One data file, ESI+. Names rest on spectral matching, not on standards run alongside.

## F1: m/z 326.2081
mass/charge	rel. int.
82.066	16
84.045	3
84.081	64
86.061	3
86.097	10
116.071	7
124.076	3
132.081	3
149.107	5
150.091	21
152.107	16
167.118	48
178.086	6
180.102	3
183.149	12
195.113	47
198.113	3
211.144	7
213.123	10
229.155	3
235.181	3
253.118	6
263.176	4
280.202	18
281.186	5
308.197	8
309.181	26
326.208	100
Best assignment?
C16H28N3O4+; most likely C16H27N3O4 as [M+H]+. No structure assigned. It comes off at 3.1 min.

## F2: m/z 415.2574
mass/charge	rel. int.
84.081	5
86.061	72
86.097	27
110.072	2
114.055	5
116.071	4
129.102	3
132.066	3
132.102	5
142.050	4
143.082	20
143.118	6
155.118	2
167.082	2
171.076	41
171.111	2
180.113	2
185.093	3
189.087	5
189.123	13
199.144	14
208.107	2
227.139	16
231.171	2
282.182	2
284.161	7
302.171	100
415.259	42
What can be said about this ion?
C19H35N4O6+; most likely C19H34N4O6 as [M+H]+. No structure assigned. Likely class: Carboxylic acids and derivatives. It comes off at 3.1 min.

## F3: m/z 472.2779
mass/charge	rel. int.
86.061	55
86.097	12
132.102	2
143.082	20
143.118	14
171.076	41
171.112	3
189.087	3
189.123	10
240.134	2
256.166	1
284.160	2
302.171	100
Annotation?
C21H38N5O7+; most likely C21H37N5O7 as [M+H]+. No structure assigned. Likely class: Carboxylic acids and derivatives. It comes off at 3.2 min.

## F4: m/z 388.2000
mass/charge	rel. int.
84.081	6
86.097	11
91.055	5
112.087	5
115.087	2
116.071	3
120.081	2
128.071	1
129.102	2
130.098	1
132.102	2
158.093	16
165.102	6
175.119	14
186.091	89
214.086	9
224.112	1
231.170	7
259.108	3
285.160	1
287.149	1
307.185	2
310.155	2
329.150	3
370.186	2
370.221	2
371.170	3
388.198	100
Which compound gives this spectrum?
Peaks explained: 186.091 C12H12NO+, 158.093 C6H12N3O2+. Ion formula C19H26N5O4+; adduct and structure open. Likely class: Carboxylic acids and derivatives. It comes off at 2.9 min.

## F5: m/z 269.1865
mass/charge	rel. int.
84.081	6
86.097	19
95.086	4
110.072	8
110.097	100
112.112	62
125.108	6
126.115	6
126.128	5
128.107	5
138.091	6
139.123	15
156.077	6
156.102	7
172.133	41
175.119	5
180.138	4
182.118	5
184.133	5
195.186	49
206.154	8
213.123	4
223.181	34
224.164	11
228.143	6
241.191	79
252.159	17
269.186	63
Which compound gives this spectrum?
Main product ions: 241.191 C13H25N2O2+, 110.097 C7H12N+. Ion formula C14H25N2O3+; adduct and structure open. Likely class: Carboxylic acids and derivatives. It comes off at 3.1 min.

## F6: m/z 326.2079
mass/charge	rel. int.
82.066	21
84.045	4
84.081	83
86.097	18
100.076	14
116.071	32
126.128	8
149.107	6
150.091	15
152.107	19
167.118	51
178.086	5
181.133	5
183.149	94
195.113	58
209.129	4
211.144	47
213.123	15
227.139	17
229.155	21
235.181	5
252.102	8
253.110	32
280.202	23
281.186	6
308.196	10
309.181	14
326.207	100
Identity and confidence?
C16H28N3O4+; most likely C16H27N3O4 as [M+H]+. No structure assigned. It comes off at 2.9 min.

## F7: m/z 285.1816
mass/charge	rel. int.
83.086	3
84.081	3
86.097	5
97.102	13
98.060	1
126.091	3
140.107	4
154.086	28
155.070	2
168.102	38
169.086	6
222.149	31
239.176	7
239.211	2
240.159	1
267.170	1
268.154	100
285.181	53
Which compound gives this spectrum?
C14H25N2O4+; most likely C14H24N2O4 as [M+H]+. No structure assigned. Likely class: Carboxylic acids and derivatives. It comes off at 3.1 min.

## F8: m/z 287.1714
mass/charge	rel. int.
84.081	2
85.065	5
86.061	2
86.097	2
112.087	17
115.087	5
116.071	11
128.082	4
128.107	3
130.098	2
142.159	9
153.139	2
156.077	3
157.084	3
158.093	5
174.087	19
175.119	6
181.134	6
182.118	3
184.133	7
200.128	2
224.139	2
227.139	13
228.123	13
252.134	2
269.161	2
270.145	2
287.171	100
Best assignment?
C12H23N4O4+; most likely C12H22N4O4 as [M+H]+. No structure assigned. Likely class: Carboxylic acids and derivatives. It comes off at 2.8 min.

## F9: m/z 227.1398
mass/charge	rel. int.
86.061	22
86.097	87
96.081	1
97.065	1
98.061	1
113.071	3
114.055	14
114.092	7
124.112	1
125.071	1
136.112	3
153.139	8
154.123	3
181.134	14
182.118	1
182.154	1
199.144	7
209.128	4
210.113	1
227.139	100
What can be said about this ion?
Assigned ions: 199.144 C10H19N2O2+, 181.134 C10H17N2O+, 153.139 C9H17N2+, 114.055 C5H8NO2+, 86.097 C5H12N+, 86.061 C4H8NO+. Ion formula C11H19N2O3+; adduct and structure open. Likely class: Carboxylic acids and derivatives. It comes off at 2.9 min.

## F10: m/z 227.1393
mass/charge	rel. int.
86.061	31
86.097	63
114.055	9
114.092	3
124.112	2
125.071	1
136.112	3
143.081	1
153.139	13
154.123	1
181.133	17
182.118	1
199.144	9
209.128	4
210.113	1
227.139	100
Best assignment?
Ion formula C11H19N2O3+; adduct and structure open. Likely class: Carboxylic acids and derivatives. It comes off at 3.0 min.

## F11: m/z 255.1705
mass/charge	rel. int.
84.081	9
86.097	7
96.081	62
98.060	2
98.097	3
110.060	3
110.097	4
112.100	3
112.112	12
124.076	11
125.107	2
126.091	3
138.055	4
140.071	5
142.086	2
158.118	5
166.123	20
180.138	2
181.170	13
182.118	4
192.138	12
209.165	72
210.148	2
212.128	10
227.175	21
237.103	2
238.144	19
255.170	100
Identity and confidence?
Fragment formulas: 238.144 C13H20NO3+, 227.175 C12H23N2O2+, 209.165 C12H21N2O+, 181.170 C11H21N2+, 166.123 C10H16NO+, 96.081 C6H10N+. Ion formula C13H23N2O3+; adduct and structure open. Likely class: Carboxylic acids and derivatives. It comes off at 2.9 min.

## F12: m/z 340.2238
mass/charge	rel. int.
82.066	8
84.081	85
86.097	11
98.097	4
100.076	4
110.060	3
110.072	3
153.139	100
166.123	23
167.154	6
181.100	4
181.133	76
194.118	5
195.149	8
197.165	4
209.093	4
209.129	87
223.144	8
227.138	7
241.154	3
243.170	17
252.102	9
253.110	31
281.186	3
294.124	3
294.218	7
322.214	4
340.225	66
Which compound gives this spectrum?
C17H30N3O4+; most likely C17H29N3O4 as [M+H]+. No structure assigned. It comes off at 3.1 min.

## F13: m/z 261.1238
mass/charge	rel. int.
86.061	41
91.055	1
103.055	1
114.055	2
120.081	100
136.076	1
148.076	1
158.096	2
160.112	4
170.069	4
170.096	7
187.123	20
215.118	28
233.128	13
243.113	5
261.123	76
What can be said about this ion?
Main product ions: 215.118 C13H15N2O+, 120.081 C8H10N+, 86.061 C4H8NO+. Formula C14H16N2O3, ion [M+H]+. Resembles cyclo(-L-Phe-D-6-Hyp) (OC12CCCN1C(=O)C(Cc1ccccc1)NC2=O) but not peak for peak; possibly an isomer. (Organic acids and derivatives > Carboxylic acids and derivatives). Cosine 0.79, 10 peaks. It comes off at 3.1 min.

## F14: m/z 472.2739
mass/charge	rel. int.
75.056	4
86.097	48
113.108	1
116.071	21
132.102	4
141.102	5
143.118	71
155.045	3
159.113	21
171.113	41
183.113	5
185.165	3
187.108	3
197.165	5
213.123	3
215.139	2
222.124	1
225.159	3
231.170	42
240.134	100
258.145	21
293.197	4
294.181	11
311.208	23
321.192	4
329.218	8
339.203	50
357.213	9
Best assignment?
C21H38N5O7+; most likely C21H37N5O7 as [M+H]+. No structure assigned. It comes off at 2.8 min.

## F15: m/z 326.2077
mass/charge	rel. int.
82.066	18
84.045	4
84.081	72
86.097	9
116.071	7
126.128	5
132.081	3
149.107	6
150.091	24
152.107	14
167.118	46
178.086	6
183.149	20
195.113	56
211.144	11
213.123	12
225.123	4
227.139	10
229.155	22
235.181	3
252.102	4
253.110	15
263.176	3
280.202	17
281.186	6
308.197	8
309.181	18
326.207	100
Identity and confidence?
Fragment formulas: 195.113 C10H15N2O2+, 84.081 C5H10N+. C16H28N3O4+; most likely C16H27N3O4 as [M+H]+. No structure assigned. It comes off at 2.9 min.

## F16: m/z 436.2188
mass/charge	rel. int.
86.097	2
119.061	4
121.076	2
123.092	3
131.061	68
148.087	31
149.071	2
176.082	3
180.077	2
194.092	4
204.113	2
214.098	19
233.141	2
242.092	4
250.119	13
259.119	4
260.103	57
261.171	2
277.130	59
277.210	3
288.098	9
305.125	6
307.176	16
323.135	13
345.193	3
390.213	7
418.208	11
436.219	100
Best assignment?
Peaks explained: 277.130 C13H17N4O3+, 260.103 C13H14N3O3+, 148.087 C8H10N3+, 131.061 C8H7N2+. C20H30N5O6+; most likely C20H29N5O6 as [M+H]+. No structure assigned. Likely class: Carboxylic acids and derivatives. It comes off at 3.0 min.

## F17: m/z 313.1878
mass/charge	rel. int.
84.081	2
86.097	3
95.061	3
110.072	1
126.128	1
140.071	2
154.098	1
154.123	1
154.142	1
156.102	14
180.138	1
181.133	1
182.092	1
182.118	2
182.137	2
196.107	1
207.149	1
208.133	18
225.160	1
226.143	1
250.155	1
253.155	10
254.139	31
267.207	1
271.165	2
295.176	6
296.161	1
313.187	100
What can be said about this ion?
C14H25N4O4+; most likely C14H24N4O4 as [M+H]+. No structure assigned. It comes off at 3.1 min.

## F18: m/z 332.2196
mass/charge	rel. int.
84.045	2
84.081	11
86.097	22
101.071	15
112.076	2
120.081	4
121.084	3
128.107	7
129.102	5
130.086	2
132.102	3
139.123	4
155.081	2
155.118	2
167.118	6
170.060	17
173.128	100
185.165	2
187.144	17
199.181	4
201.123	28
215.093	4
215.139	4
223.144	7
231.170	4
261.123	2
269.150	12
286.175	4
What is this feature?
C15H30N3O5+; most likely C15H29N3O5 as [M+H]+. No structure assigned. It comes off at 3.1 min.
Possible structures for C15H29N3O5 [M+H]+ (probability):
Thr-Val-Ile, CCC(C)C(NC(=O)C(NC(=O)C(N)C(C)O)C(C)C)C(=O)O: 0.13
Thr-Val-Leu, CC(C)CC(NC(=O)C(NC(=O)C(N)C(C)O)C(C)C)C(=O)O: 0.11
none of these: 0.76

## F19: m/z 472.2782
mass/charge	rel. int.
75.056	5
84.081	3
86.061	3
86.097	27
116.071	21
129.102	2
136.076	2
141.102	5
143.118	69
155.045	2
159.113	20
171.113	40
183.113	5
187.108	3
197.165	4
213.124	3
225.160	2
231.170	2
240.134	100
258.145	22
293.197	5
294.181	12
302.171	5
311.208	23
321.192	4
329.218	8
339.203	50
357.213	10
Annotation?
Fragments: 339.203 C16H27N4O4+, 240.134 C11H18N3O3+, 143.118 C7H15N2O+. C21H38N5O7+; most likely C21H37N5O7 as [M+H]+. No structure assigned. It comes off at 3.0 min.

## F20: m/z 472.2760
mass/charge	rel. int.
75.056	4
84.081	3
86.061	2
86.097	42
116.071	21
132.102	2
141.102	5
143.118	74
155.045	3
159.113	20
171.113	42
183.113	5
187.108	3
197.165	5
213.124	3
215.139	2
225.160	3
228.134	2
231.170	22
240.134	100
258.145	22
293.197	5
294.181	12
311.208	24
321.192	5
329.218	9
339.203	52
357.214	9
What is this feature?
C21H38N5O7+; most likely C21H37N5O7 as [M+H]+. No structure assigned. It comes off at 2.9 min.

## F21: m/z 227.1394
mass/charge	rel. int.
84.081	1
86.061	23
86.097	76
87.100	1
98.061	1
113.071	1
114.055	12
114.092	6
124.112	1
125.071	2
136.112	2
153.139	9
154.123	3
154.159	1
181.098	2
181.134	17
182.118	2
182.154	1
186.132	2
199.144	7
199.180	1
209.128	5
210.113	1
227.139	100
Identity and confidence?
Ion formula C11H19N2O3+; adduct and structure open. Likely class: Carboxylic acids and derivatives. It comes off at 3.1 min.

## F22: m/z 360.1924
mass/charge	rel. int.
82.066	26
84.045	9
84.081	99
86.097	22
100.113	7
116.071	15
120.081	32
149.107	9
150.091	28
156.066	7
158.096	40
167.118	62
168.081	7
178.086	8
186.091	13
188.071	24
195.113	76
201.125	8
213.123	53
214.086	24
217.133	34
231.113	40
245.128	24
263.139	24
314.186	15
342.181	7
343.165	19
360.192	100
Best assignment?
Peaks explained: 195.113 C10H15N2O2+, 167.118 C9H15N2O+, 84.081 C5H10N+. C19H26N3O4+; most likely C19H25N3O4 as [M+H]+. No structure assigned. It comes off at 3.2 min.
Possible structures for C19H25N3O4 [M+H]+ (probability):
Pro-Pro-Phe, O=C(O)C(Cc1ccccc1)NC(=O)C1CCCN1C(=O)C1CCCN1: 0.21
none of these: 0.79

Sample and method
Species: Alteromonas
Mass spectrometer: Q Exactive
This injection: medium: iron-supplemented medium; extract: PPL SPE, not acidified; genotype: wild type
Dataset: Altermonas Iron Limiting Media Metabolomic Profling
